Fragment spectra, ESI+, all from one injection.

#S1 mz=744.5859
603.5358(5) C39H71O4+; 447.3483(4); 184.0735(81) C5H15NO4P+; 177.1124(16); 133.0860(47); 131.0701(4) C6H11O3+; 117.0911(8) C6H13O2+; 111.1169(4) C8H15+
109.1012(4) C8H13+; 97.1013(10) C7H13+; 95.0858(6) C7H11+; 89.0598(100); 87.0442(15) C4H7O2+; 86.0966(8) C5H12N+; 85.1014(21) C6H13+; 83.0858(7) C6H11+
81.0702(5) C6H9+; 73.0652(9) C4H9O+; 71.0859(25) C5H11+; 69.0703(7) C5H9+; 57.0704(24) C4H9+
Result: ether phosphatidylcholine; PC O-34:2; C42H82NO7P; [M+H]+. Elutes at 354 s.

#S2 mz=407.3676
407.3692(60) C30H47+ precursor; 255.2107(24) C19H27+; 203.1801(47) C15H23+; 189.1640(30) C14H21+; 177.1641(26) C13H21+; 175.1486(22) C13H19+; 163.1480(26) C12H19+; 161.1325(30) C12H17+
159.1174(26) C12H15+; 149.1325(58) C11H17+; 147.1172(30) C11H15+; 137.1327(30) C10H17+; 135.1161(37) C10H15+; 133.1012(35); 123.1171(58) C9H15+; 121.1013(55)
119.0856(26) C9H11+; 111.1172(27) C8H15+; 109.1012(80) C8H13+; 107.0856(45) C8H11+; 97.1013(34) C7H13+; 95.0856(100) C7H11+; 83.0859(35) C6H11+; 81.0701(85) C6H9+
71.0861(36) C5H11+; 69.0704(41) C5H9+; 67.0547(22) C5H7+; 57.0703(37) C4H9+
Result: Composition C30H47+; not identified further. Elutes at 372 s.

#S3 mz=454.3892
454.3899(51) C27H52NO4+ precursor; 413.2683(29); 313.2729(17) C19H37O3+; 301.1405(4); 90.9767(25); 85.0286(100) C4H5O2+; 60.0813(12) C3H10N+
Result: acylcarnitine; CAR 20:1; C27H51NO4; [M+H]+. Elutes at 461 s.

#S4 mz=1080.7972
447.3479(5) C28H47O4+; 177.1123(12) C8H17O4+; 133.0860(44); 131.0704(5) C6H11O3+; 117.0910(11) C6H13O2+; 97.1013(7) C7H13+; 89.0598(100) C4H9O2+; 87.0442(25) C4H7O2+
85.1014(17) C6H13+; 83.0857(4) C6H11+; 73.0651(14) C4H9O+; 71.0859(22) C5H11+; 57.0704(21) C4H9+
Result: C54H114NO19+; most likely C54H110O19 as [M+NH4]+. No structure assigned. Class: Organooxygen compounds. Elutes at 369 s.
Chance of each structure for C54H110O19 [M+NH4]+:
- CCCCCCCCCCCCCCCCCCOCCOCCOCCOCCOCCOCCOCCOCCOCCOCCOCCOCCOCCOCCOCCOCCOCCOCCO 0.44
- something else 0.56

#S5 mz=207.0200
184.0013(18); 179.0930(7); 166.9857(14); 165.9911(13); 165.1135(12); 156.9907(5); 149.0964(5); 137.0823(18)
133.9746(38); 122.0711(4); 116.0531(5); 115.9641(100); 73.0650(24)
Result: Unknown. Elutes at 390 s.

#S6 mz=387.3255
387.3257(100) C26H43O2+ precursor; 369.3134(4) C26H41O+ (loss of H2O); 368.3920(3); 262.2614(2); 261.2578(54) C19H33+; 243.1380(3); 191.1795(3) C14H23+; 177.1640(12) C13H21+
163.1481(14) C12H19+; 149.1326(11) C11H17+; 141.0403(3); 135.1168(47) C10H15+; 121.1011(17); 111.1168(4) C8H15+; 109.1012(11) C8H13+; 107.0855(13) C8H11+
97.1011(9) C7H13+; 95.0856(21) C7H11+; 93.0701(8) C7H9+; 89.0597(9); 85.1013(4) C6H13+; 85.0287(3) C4H5O2+; 83.0858(4) C6H11+; 81.0701(25) C6H9+
71.0857(9) C5H11+; 69.0701(3) C5H9+; 60.0450(2); 57.0704(5) C4H9+
Result: Tentative composition C26H43O2+. Elutes at 367 s.

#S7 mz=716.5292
575.5056(17) C37H67O4+; 511.3997(25) C30H55O6+; 415.2336(29) C21H35O8+; 397.2220(40); 339.2917(7); 228.1313(6); 227.1281(100) C12H19O4+; 189.1122(44) C9H17O4+
184.0738(11) C9H12O4+•; 171.1021(10) C9H15O3+; 153.0909(7) C9H13O2+; 125.0962(55); 109.1013(13) C8H13+; 107.0856(14) C8H11+; 97.1013(35) C7H13+; 95.0855(18) C7H11+
93.0701(6) C7H9+; 89.0598(6); 85.1012(9) C6H13+; 83.0857(16) C6H11+; 81.0701(14) C6H9+; 79.0545(6) C6H7+; 71.0859(12) C5H11+; 69.0704(7) C5H9+
67.0547(13) C5H7+; 59.0497(13) C3H7O+; 57.0705(12) C4H9+; 55.0549(9) C4H7+
Result: Composition C39H74NO10+; not identified further. Class: Glycerolipids. Elutes at 367 s.

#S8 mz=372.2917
372.2927(100) C21H42NO2S+ precursor; 355.2683(9) C21H39O2S+ (loss of NH3); 354.3734(4); 326.2875(22) C20H40NS+ (loss of CH2O2); 309.2596(4) C20H37S+ (loss of CH5NO2); 283.2451(8) C18H35S+ (loss of C3H7NO2); 268.3001(35) C18H38N+; 123.1169(7) C9H15+
116.0528(4) C5H10NS+; 111.1168(8) C8H15+; 109.1013(15) C8H13+; 105.0001(4) C3H5O2S+; 101.0421(11) C5H9S+; 97.1013(20) C7H13+; 95.0856(26) C7H11+; 87.0264(19) C4H7S+
86.9898(4) C3H3OS+; 85.1012(4) C6H13+; 83.0857(22) C6H11+; 81.0702(20) C6H9+; 76.0219(14) C2H6NS+; 71.0858(9) C5H11+; 69.0703(15) C5H9+; 67.0546(11) C5H7+
60.0448(7) C2H6NO+; 58.9954(5) C2H3S+; 57.0704(11) C4H9+; 55.0548(9) C4H7+
Result: C21H42NO2S+; most likely C21H41NO2S as [M+H]+. No structure assigned. Class: Carboxylic acids and derivatives. Elutes at 364 s.
Chance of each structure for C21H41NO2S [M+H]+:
- CCCCCCCCCCCCCCCCCC1NC(C(=O)O)CS1 (in silico) 0.20
- something else 0.80

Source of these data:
Organism: Homo sapiens
Instrument: Q Exactive
Study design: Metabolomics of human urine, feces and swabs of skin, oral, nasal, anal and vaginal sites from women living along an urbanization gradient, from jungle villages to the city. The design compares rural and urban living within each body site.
Run details: extract: ethanol-water (9:1); clinical group: healthy; material: vagina; method: C18 positive ESI, Q Exactive
Dataset: Amerindians UrbanizationGradient
Tags: feces, urine, skin, urban
MassIVE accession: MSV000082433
